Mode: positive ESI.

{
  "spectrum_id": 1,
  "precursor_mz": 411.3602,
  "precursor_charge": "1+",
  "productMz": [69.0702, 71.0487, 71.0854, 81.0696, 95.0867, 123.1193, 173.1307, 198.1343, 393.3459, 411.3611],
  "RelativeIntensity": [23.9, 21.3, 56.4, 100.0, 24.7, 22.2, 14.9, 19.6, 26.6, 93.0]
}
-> Likely formula C29H46O ([M+H]+, ion C29H47O+). It comes off at 17.3 min.
Peak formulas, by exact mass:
  m/z 69.0702 C5H9+
  m/z 71.0487 C4H7O+
  m/z 71.0854 C5H11+
  m/z 81.0696 C6H9+
  m/z 411.3611 C29H47O+ precursor
Possible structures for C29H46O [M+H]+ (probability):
  4,4-Dimethylcholesta-8,14,24-trienol, CC(C)=CCCC(C)C1CC=C2C3=C(CCC21C)C1(C)CCC(O)C(C)(C)C1CC3 (32%)
  Stigmasta-3,5-dien-7-one, CCC(CCC(C)C1CCC2C3C(=O)C=C4C=CCCC4(C)C3CCC12C)C(C)C (10%)
  CC(C)CCCC(C)C1CCC2C3=CC=C4C(C)(C)C(=O)CCC4(C)C3CCC21C (6%)
  not listed (52%)

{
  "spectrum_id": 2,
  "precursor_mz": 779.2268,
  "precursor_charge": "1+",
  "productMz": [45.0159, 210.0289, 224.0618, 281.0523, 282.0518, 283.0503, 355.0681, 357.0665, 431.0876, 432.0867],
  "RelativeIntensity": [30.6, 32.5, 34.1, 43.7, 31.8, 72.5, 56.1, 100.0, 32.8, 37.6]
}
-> Not annotated. It comes off at 17.4 min.

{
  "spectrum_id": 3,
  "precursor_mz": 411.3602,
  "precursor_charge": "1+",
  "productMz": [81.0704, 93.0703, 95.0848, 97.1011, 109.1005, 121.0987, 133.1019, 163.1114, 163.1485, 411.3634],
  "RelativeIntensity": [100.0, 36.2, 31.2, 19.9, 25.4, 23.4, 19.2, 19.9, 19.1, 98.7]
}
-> Composition C29H47O+; not identified further. It comes off at 17.3 min.
Peak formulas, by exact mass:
  m/z 81.0704 C6H9+
  m/z 93.0703 C7H9+
  m/z 95.0848 C7H11+
  m/z 97.1011 C7H13+
  m/z 109.1005 C8H13+
  m/z 133.1019 C10H13+
  m/z 163.1114 C11H15O+
  m/z 163.1485 C12H19+
  m/z 411.3634 C29H47O+ precursor

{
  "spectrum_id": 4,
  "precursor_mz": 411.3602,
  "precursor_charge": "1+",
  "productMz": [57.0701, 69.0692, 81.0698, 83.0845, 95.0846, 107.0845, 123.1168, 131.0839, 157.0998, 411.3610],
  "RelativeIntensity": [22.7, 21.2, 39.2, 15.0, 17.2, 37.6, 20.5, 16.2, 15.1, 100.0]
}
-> Composition C29H47O+; not identified further. It comes off at 17.4 min.
Peak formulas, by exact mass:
  m/z 57.0701 C4H9+
  m/z 69.0692 C5H9+
  m/z 81.0698 C6H9+
  m/z 95.0846 C7H11+
  m/z 123.1168 C9H15+
  m/z 411.3610 C29H47O+ precursor
Possible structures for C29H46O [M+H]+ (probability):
  C=C1CCC(C(C)=O)CC1=CC=C1CCCC2(C)C1CCC2C(C)CCCC(C)C (13%)
  4alpha-methyl-5alpha-ergosta-8,14,24(28)-trien-3beta-ol, C=C(CCC(C)C1CC=C2C3=C(CCC21C)C1(C)CCC(O)C(C)C1CC3)C(C)C (9%)
  not listed (78%)

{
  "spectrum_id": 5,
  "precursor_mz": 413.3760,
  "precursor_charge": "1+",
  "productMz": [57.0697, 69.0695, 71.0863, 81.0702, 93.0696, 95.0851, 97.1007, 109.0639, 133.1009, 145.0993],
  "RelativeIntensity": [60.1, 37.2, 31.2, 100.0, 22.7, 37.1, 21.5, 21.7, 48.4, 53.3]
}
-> Composition C29H49O+; not identified further. Class: Steroids and steroid derivatives. It comes off at 17.3 min.
Peak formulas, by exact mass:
  m/z 57.0697 C4H9+
  m/z 69.0695 C5H9+
  m/z 71.0863 C5H11+
  m/z 81.0702 C6H9+
  m/z 93.0696 C7H9+
  m/z 95.0851 C7H11+
  m/z 97.1007 C7H13+
  m/z 109.0639 C7H9O+
  m/z 133.1009 C10H13+
Possible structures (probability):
  Stigmast-4-ene-3,6-diol, CCC(CCC(C)C1CCC2C3CC(O)C4=CC(O)CCC4(C)C3CCC12C)C(C)C as [M+H-H2O]+ (7%)
  Ikshusterol, CCC(CCC(C)C1CCC2C3C(O)C=C4CC(O)CCC4(C)C3CCC12C)C(C)C as [M+H-H2O]+ (6%)
  CCC(C(C)C)C(O)CC(C)C1CCC2C3CCC4=CC=CCC4(C)C3CCC12C as [M+H]+ (4%)
  not listed (83%)

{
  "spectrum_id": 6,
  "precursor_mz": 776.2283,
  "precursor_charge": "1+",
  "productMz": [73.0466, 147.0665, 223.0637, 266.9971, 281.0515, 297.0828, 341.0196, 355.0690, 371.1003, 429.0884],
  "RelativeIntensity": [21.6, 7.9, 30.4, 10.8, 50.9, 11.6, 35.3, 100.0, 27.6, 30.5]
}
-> No annotation. It comes off at 17.4 min.

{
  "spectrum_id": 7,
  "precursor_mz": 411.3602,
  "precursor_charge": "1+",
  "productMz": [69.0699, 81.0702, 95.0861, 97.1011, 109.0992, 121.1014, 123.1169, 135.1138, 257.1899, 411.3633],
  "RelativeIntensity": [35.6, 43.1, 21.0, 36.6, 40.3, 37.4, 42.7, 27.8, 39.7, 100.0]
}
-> Composition C29H47O+; not identified further. It comes off at 17.2 min.
Peak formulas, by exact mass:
  m/z 69.0699 C5H9+
  m/z 81.0702 C6H9+
  m/z 95.0861 C7H11+
  m/z 97.1011 C7H13+
  m/z 123.1169 C9H15+
  m/z 257.1899 C18H25O+
  m/z 411.3633 C29H47O+ precursor
Possible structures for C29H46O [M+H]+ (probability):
  4alpha-methyl-5alpha-ergosta-8,14,24(28)-trien-3beta-ol, C=C(CCC(C)C1CC=C2C3=C(CCC21C)C1(C)CCC(O)C(C)C1CC3)C(C)C (19%)
  4,4-Dimethylcholesta-8,14,24-trienol, CC(C)=CCCC(C)C1CC=C2C3=C(CCC21C)C1(C)CCC(O)C(C)(C)C1CC3 (13%)
  CCCC(C)=CCCC(C)C1CC=C2C3=C(CCC21C)C1(C)CCC(O)CC1CC3 (6%)
  CCC1C(O)CCC2(C)C3=C(CCC12)C1=CCC(C(C)CCC=C(C)C)C1(C)CC3 (5%)
  not listed (57%)

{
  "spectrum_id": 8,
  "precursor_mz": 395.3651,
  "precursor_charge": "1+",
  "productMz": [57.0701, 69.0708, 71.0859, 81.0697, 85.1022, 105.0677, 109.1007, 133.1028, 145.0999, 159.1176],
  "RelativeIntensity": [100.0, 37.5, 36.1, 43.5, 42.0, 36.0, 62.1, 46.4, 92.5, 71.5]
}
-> Composition C29H47+; not identified further. It comes off at 17.3 min.
Peak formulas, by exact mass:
  m/z 57.0701 C4H9+
  m/z 69.0708 C5H9+
  m/z 71.0859 C5H11+
  m/z 81.0697 C6H9+
  m/z 85.1022 C6H13+
  m/z 109.1007 C8H13+
  m/z 159.1176 C12H15+

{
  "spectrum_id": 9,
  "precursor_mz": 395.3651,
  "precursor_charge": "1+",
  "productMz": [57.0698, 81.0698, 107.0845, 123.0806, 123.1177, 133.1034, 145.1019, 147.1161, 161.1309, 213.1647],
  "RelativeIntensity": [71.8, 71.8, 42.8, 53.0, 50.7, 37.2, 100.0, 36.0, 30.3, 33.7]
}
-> Composition C29H47+; not identified further. It comes off at 17.4 min.
Peak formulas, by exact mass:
  m/z 57.0698 C4H9+
  m/z 81.0698 C6H9+
  m/z 123.1177 C9H15+
  m/z 145.1019 C11H13+
  m/z 147.1161 C11H15+
  m/z 213.1647 C16H21+

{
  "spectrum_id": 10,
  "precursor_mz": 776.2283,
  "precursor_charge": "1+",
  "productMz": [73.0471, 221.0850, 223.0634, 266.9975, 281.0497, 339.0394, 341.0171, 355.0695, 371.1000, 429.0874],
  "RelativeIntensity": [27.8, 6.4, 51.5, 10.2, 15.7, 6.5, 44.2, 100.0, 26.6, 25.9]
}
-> Unassigned. It comes off at 17.5 min.

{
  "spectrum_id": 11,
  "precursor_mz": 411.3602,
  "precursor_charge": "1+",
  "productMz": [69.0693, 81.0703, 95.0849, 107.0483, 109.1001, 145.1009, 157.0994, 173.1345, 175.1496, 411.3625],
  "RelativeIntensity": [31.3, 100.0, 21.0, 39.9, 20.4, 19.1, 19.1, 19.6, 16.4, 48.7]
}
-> Composition C29H47O+; not identified further. Class: Steroids and steroid derivatives. It comes off at 17.4 min.
Peak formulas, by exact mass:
  m/z 69.0693 C5H9+
  m/z 81.0703 C6H9+
  m/z 95.0849 C7H11+
  m/z 107.0483 C7H7O+
  m/z 145.1009 C11H13+
  m/z 411.3625 C29H47O+ precursor
Possible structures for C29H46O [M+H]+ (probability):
  4,4-Dimethylcholesta-8,14,24-trienol, CC(C)=CCCC(C)C1CC=C2C3=C(CCC21C)C1(C)CCC(O)C(C)(C)C1CC3 (19%)
  CCC(C=CC(C)C1CCC2C3CC(=O)C45CC4CCC5(C)C3CCC12C)C(C)C (11%)
  CCC(C=CC(C)C1CCC2C3CC(=O)C4=CCCCC4(C)C3CCC12C)C(C)C (8%)
  not listed (62%)

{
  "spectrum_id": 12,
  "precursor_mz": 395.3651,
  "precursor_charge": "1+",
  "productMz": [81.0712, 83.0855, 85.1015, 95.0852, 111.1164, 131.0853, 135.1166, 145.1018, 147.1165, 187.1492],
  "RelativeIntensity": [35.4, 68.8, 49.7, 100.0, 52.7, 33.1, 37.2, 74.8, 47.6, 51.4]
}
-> Composition C29H47+; not identified further. It comes off at 17.3 min.
Peak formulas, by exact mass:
  m/z 83.0855 C6H11+
  m/z 85.1015 C6H13+
  m/z 95.0852 C7H11+
  m/z 111.1164 C8H15+
  m/z 131.0853 C10H11+
  m/z 135.1166 C10H15+
  m/z 145.1018 C11H13+
  m/z 147.1165 C11H15+
  m/z 187.1492 C14H19+

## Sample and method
Organism: Sandwithia guyanensis
Instrument: 6520 Quadrupole Time-of-Flight LC/MS
Preparation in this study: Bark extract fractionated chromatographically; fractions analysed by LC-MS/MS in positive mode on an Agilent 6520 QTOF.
Material: bark
Fraction: F5
Title: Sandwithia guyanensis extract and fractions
Keywords: Sandwithia, Euphorbiaceae
Accession: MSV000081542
